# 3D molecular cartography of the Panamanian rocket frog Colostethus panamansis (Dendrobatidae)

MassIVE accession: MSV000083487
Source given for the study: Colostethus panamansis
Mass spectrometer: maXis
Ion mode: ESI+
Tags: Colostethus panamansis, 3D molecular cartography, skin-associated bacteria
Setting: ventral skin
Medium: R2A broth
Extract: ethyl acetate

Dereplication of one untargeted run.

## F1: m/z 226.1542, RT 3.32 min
[98.055, 6]
[112.077, 8] "C6H10NO+ (loss of C5H10N2O)"
[125.071, 55] "C6H9N2O+ (loss of C5H11NO)"
[126.074, 15]
[153.067, 8] "C7H9N2O2+ (loss of C4H11N)"
[154.075, 19]
[155.003, 5]
[181.132, 28] "C10H17N2O+ (loss of CH3NO)"
[209.128, 100] "C11H17N2O2+ (loss of NH3)"
[210.130, 13]
Ion C11H20N3O2+, likely [M+H]+ of C11H19N3O2; structure open. (p = 0.83)

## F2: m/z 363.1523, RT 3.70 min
[119.046, 18] "C3H7N2O3+"
[123.048, 13]
[130.052, 7]
[136.075, 100] "C8H10NO+"
[147.044, 24] "C9H7O2+"
[152.055, 13] "C4H10NO5+"
[165.053, 73] "C9H9O3+ (loss of C9H14N2O3)"
[166.058, 17]
[182.080, 51] "C9H12NO3+ (loss of C9H11NO3)"
[263.092, 10] "C14H15O5+ (loss of C4H8N2O)"
The ion is C18H23N2O6+. (p = 1.00)

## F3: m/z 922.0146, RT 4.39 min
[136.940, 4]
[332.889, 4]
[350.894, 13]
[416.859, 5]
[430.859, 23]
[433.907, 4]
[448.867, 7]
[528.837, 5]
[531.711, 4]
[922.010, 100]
Unassigned.

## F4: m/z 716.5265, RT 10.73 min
[109.104, 9]
[135.114, 15]
[265.253, 7] "C18H33O+"
[533.092, 6]
[563.500, 10]
[575.503, 100] "C37H67O4+ (loss of C2H8NO4P)"
[576.505, 26]
[577.528, 18]
[579.508, 7] "C33H72O5P+ (loss of C6H3NO3)"
[714.325, 6]
Fragments are those of a phosphatidylethanolamine. Mass fits PE 34:2, C39H74NO8P, as [M+H]+.

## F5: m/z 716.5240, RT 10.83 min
[135.118, 13] "C10H15+"
[237.220, 21] "C16H29O+"
[265.243, 9]
[315.134, 12] "C15H24O5P+"
[404.154, 12]
[563.497, 10]
[575.503, 100] "C37H67O4+ (loss of C2H8NO4P)"
[576.505, 48]
[577.515, 32]
[578.529, 11]
Fragments are those of a phosphatidylethanolamine. Mass fits PE 34:2, C39H74NO8P, as [M+H]+. Sum composition; the individual chains are not resolved.
